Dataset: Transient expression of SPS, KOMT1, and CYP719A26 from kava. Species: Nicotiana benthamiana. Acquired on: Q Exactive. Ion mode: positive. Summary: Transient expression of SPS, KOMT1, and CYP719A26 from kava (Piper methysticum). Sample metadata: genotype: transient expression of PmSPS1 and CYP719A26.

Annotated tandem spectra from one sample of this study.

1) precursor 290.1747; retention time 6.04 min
79.0541 (6) [C6H7+]
84.0443 (43) [C4H6NO+]
85.0284 (7) [C4H5O2+]
103.0389 (12) [C4H7O3+ (loss of C13H17N)]
107.0854 (36) [C8H11+ (loss of C9H13NO3)]
124.1119 (4) [C8H14N+ (loss of C9H10O3)]
126.0550 (10) [C6H8NO2+ (loss of C11H16O)]
129.0180 (5)
131.0490 (100) [C9H7O+ (loss of C8H17NO2)]
148.0755 (28) [C9H10NO+ (loss of C8H14O2)]
254.1535 (11) [C17H20NO+ (loss of 2 H2O)]
272.1644 (8) [C17H22NO2+ (loss of H2O)]
Annotation: The ion is C17H24NO3+.

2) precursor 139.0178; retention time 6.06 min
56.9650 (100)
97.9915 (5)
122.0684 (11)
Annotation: No confident match or formula.

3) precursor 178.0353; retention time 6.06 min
88.0214 (100) [C3H6NS+ (loss of C3H6OS)]
164.0703 (12)
178.0352 (12) [C6H12NOS2+ (precursor)]
Annotation: The ion is C6H12NOS2+.

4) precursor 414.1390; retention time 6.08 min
69.0334 (22) [C4H5O+]
71.0491 (5) [C4H7O+]
73.0283 (10) [C3H5O2+]
81.0334 (15) [C5H5O+]
85.0283 (100) [C4H5O2+]
87.0075 (31) [C3H3O3+]
97.0283 (76) [C5H5O2+]
99.0439 (21) [C5H7O2+]
105.0181 (70) [C3H5O4+]
108.0442 (5)
109.0283 (45) [C6H5O2+]
127.0388 (99) [C6H7O3+]
129.0180 (5) [C5H5O4+]
131.0489 (19) [C9H7O+]
145.0493 (39) [C6H9O4+]
147.0284 (5) [C5H7O5+]
149.0596 (4) [C9H9O2+]
159.0285 (31) [C6H7O5+]
231.0493 (7) [C9H11O7+ (loss of C9H13NO3)]
Annotation: The ion is C18H24NO10+.

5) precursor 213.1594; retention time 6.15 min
83.0854 (4) [C6H11+ (loss of C5H10N2O2)]
88.0756 (100) [C4H10NO+ (loss of C7H11NO)]
94.0650 (7) [C6H8N+ (loss of C5H13NO2)]
95.0683 (5)
114.0548 (7) [C5H8NO2+ (loss of C6H13N)]
119.0601 (7)
120.0638 (7)
131.0814 (8) [C5H11N2O2+ (loss of C6H10)]
196.0947 (6)
213.1592 (29) [C11H21N2O2+ (precursor)]
Annotation: C11H21N2O2+; most likely C11H20N2O2 as [M+H]+. No structure assigned. Likely class: Oxazinanes.
Possible structures for C11H20N2O2 [M+H]+ (probability): N-cyclohexylmorpholine-4-carboxamide, O=C(NC1CCCCC1)N1CCOCC1, p=43%; none of these, p=57%

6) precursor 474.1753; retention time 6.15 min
85.0283 (5) [C4H5O2+]
121.0646 (10) [C8H9O+]
175.0386 (100) [C10H7O3+]
312.1223 (37) [C18H18NO4+ (loss of C6H10O5)]
Annotation: Formula only (level 4): ion C24H28NO9+; adduct uncertain.

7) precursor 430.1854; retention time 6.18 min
85.0283 (5) [C4H5O2+]
121.0647 (16) [C8H9O+]
131.0490 (100) [C9H7O+]
268.1328 (32) [C17H18NO2+ (loss of C6H10O5)]
Annotation: The ion is C23H28NO7+.

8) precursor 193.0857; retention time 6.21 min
105.0695 (3) [C8H9+ (loss of C3H4O3)]
107.9596 (4)
115.0540 (40) [C9H7+ (loss of C2H6O3)]
133.0646 (9) [C9H9O+ (loss of C2H4O2)]
143.0489 (46) [C10H7O+ (loss of CH6O2)]
147.0803 (3) [C10H11O+ (loss of CH2O2)]
151.0750 (6) [C9H11O2+ (loss of C2H2O)]
160.0517 (5)
161.0593 (18) [C10H9O2+ (loss of CH4O)]
175.0396 (6)
175.0750 (70) [C11H11O2+ (loss of H2O)]
193.0856 (100) [C11H13O3+ (precursor)]
Annotation: The ion is C11H13O3+. Likely class: Cinnamic acids and derivatives.

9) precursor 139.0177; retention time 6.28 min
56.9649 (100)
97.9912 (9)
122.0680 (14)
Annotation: Unknown.

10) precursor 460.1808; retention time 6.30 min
69.0334 (17) [C4H5O+]
73.0283 (5) [C3H5O2+]
81.0334 (11) [C5H5O+]
85.0283 (100) [C4H5O2+]
87.0075 (24) [C3H3O3+]
97.0283 (30) [C5H5O2+]
99.0439 (16) [C5H7O2+]
105.0181 (68) [C3H5O4+]
108.0443 (5) [C6H6NO+]
109.0282 (33) [C6H5O2+]
127.0387 (84) [C6H7O3+]
135.0438 (70)
145.0493 (28) [C6H9O4+]
147.0801 (11)
159.0285 (20) [C6H7O5+]
177.0907 (23) [C11H13O2+]
187.0749 (6)
189.0388 (4) [C7H9O6+]
201.0905 (11)
205.0855 (12)
219.1012 (5) [C13H15O3+]
227.0697 (7)
231.0490 (10) [C9H11O7+]
285.1115 (23)
Annotation: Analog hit: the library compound | Cc1cc(OC2OC(COC(=O)CC(=O)O)C(O)C(O)C2O)c(C(C)C)cc1O | [M+NH4]+ | delta +27.9949 | +CO. Formula C20H26O11, [M+NH4]+. The link is tentative.

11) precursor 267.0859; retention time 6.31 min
69.0335 (8) [C4H5O+ (loss of C9H10O5)]
79.0541 (4) [C6H7+ (loss of C7H8O6)]
81.0334 (15) [C5H5O+ (loss of C8H10O5)]
85.0283 (13) [C4H5O2+ (loss of C9H10O4)]
105.0334 (100) [C7H5O+ (loss of C6H10O5)]
109.0283 (9)
123.0439 (12)
Annotation: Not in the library, but it fragments like 4,6-O-Benzylidene-D-glucopyranose (OC1OC2COC(c3ccccc3)OC2C(O)C1O) offset by -2.0157 = -H2. Ion C13H15O6+, neutral C13H14O6. Treat the relationship as a lead only.

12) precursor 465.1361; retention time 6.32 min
149.0231 (10) [C8H5O3+]
167.0323 (5)
227.0531 (9) [C8H12NaO6+]
271.0414 (12) [C9H12NaO8+ (loss of C11H14O3)]
379.1357 (24) [C17H24NaO8+ (loss of C3H2O3)]
403.1350 (5) [C19H24NaO8+ (loss of CH2O3)]
421.1460 (70) [C19H26NaO9+ (loss of CO2)]
465.1360 (100) [C20H26NaO11+ (precursor)]
Annotation: C20H26NaO11+; most likely C20H26O11 as [M+Na]+. No structure assigned.
Possible structures for C20H26O11 [M+Na]+ (probability): CC=Cc1cc(OC)c(OC2OC(COC(=O)CC(=O)O)C(O)C(O)C2O)c(OC)c1 (in silico), p=18%; none of these, p=82%

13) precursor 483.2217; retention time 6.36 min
69.0334 (14) [C4H5O+]
81.0333 (6) [C5H5O+]
81.0697 (7) [C6H9+]
85.0282 (26) [C4H5O2+]
87.0074 (5) [C3H3O3+]
93.0697 (5) [C7H9+]
95.0853 (6) [C7H11+]
97.0283 (8) [C5H5O2+]
99.0439 (6) [C5H7O2+]
105.0181 (10) [C3H5O4+]
105.0697 (5) [C8H9+]
107.0853 (6) [C8H11+]
109.0282 (15) [C6H5O2+]
119.0853 (7) [C9H11+]
121.1009 (6) [C9H13+]
127.0387 (30) [C6H7O3+]
133.1009 (9) [C10H13+]
145.0492 (6) [C6H9O4+]
147.1164 (6) [C11H15+]
157.1007 (5) [C12H13+]
159.0285 (9) [C6H7O5+]
159.1165 (8) [C12H15+]
161.0957 (5) [C11H13O+]
175.1478 (7) [C13H19+]
177.1270 (7) [C12H17O+]
189.1632 (6) [C14H21+]
199.1478 (12) [C15H19+]
217.1582 (25) [C15H21O+]
235.1687 (100) [C15H23O2+]
Annotation: The ion is C24H35O10+.

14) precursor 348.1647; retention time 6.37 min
81.0697 (5) [C6H9+]
105.0698 (6) [C8H9+]
107.0853 (5) [C8H11+]
121.1010 (12) [C9H13+]
135.1167 (4) [C10H15+]
145.1010 (11) [C11H13+]
163.1114 (100) [C11H15O+ (loss of C4H11NO7)]
181.1220 (12) [C11H17O2+ (loss of C4H9NO6)]
191.1063 (45) [C12H15O2+ (loss of C3H11NO6)]
209.1169 (38) [C12H17O3+ (loss of C3H9NO5)]
227.1275 (6) [C12H19O4+ (loss of C3H7NO4)]
Annotation: C15H26NO8+; most likely C15H22O8 as [M+NH4]+. No structure assigned.

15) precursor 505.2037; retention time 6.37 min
257.1508 (7) [C15H22NaO2+]
271.0428 (5) [C9H12NaO8+]
401.1916 (5)
419.2033 (37) [C21H32NaO7+ (loss of C3H2O3)]
443.2031 (8) [C23H32NaO7+ (loss of CH2O3)]
461.2139 (100) [C23H34NaO8+ (loss of CO2)]
505.2035 (51) [C24H34NaO10+ (precursor)]
Annotation: C24H34NaO10+; most likely C24H34O10 as [M+Na]+. No structure assigned. Likely class: Prenol lipids.

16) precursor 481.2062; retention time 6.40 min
69.0334 (5) [C4H5O+]
81.0698 (5) [C6H9+]
85.0282 (20) [C4H5O2+]
93.0697 (6) [C7H9+]
97.0282 (6) [C5H5O2+]
99.0439 (5) [C5H7O2+]
105.0181 (7) [C3H5O4+]
105.0697 (4) [C8H9+]
107.0853 (12) [C8H11+]
109.0282 (8) [C6H5O2+]
109.0646 (8) [C7H9O+]
119.0853 (6) [C9H11+]
121.0646 (10) [C8H9O+]
127.0387 (15) [C6H7O3+]
131.0853 (7) [C10H11+]
133.0645 (4) [C9H9O+]
133.1009 (4) [C10H13+]
135.0801 (12) [C9H11O+]
145.0645 (17) [C10H9O+]
145.1009 (9) [C11H13+]
155.0852 (7) [C12H11+]
157.1008 (5) [C12H13+]
159.0286 (5) [C6H7O5+]
159.0801 (20) [C11H11O+]
159.1161 (5) [C12H15+]
173.0958 (24) [C12H13O+]
173.1319 (6) [C13H17+]
175.1113 (15) [C12H15O+]
187.1114 (15) [C13H15O+]
187.1477 (10) [C14H19+]
197.1321 (22) [C15H17+]
215.1426 (100) [C15H19O+]
233.1530 (68) [C15H21O2+]
Annotation: The ion is C24H33O10+.

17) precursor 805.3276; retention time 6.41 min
108.0441 (5)
108.0806 (5)
136.0754 (7) [C8H10NO+]
138.0914 (11) [C8H12NO+]
166.0860 (31) [C9H12NO2+]
190.0498 (13) [C10H8NO3+]
204.0652 (57) [C11H10NO3+]
227.1169 (4) [C14H15N2O+]
269.1277 (27) [C16H17N2O2+]
271.1069 (8) [C15H15N2O3+]
273.1237 (8) [C15H17N2O3+]
279.1127 (4) [C17H15N2O2+]
285.1230 (11)
287.1384 (19) [C16H19N2O3+]
297.1220 (9) [C17H17N2O3+]
307.1068 (4)
323.1022 (8) [C18H15N2O4+]
325.1175 (47) [C18H17N2O4+]
327.1322 (6)
343.1288 (4)
390.1773 (6)
398.1510 (4)
399.1577 (19) [C26H23O4+]
404.1584 (7)
416.1596 (11) [C24H22N3O4+]
428.1602 (7) [C25H22N3O4+]
440.1588 (14) [C26H22N3O4+]
441.1437 (4)
446.1704 (28) [C25H24N3O5+]
458.1702 (100) [C26H24N3O5+]
490.1980 (7)
569.2390 (16)
593.2402 (11)
611.2501 (14) [C34H35N4O7+ (loss of C7H14O6)]
Annotation: Tentative: Ep-PxB-5 (C41H48N4O13, [M+H]+), C=CC1=C(C)C(=Cc2[nH]c(C3c4[nH]c(Cc5[nH]c(C=O)c(C)c5CCOC5OC(CO)C(O)C(O)C5O)c(C)c4C(=O)C3C(=O)OC)c(CCC(=O)O)c2C)NC1=O, or a close isomer.

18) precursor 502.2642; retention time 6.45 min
69.0335 (20) [C4H5O+]
81.0334 (21) [C5H5O+]
81.0699 (8) [C6H9+]
85.0283 (100) [C4H5O2+]
87.0075 (25) [C3H3O3+]
93.0698 (9) [C7H9+]
95.0855 (24) [C7H11+]
97.0283 (54) [C5H5O2+]
99.0439 (17) [C5H7O2+]
105.0182 (70) [C3H5O4+]
105.0697 (15) [C8H9+]
107.0854 (13) [C8H11+]
109.0283 (36) [C6H5O2+]
109.1009 (13) [C8H13+]
111.0438 (10) [C6H7O2+]
119.0854 (12) [C9H11+]
121.1008 (13) [C9H13+]
127.0387 (92) [C6H7O3+]
129.0181 (7) [C5H5O4+]
133.1011 (7) [C10H13+]
137.0959 (8) [C9H13O+]
145.0493 (41) [C6H9O4+]
145.1009 (21) [C11H13+]
147.0287 (7) [C5H7O5+]
159.0288 (30) [C6H7O5+]
159.1167 (16) [C12H15+]
161.1322 (42) [C12H17+]
199.1480 (11) [C15H19+]
201.1634 (98) [C15H21+]
203.1794 (9) [C15H23+]
213.1638 (11) [C16H21+]
219.1738 (13) [C15H23O+]
225.1634 (8) [C17H21+]
231.0497 (11) [C9H11O7+]
243.1740 (10) [C17H23O+]
309.1851 (7) [C21H25O2+ (loss of C3H15NO8)]
Annotation: C24H40NO10+; most likely C24H36O10 as [M+NH4]+. No structure assigned.
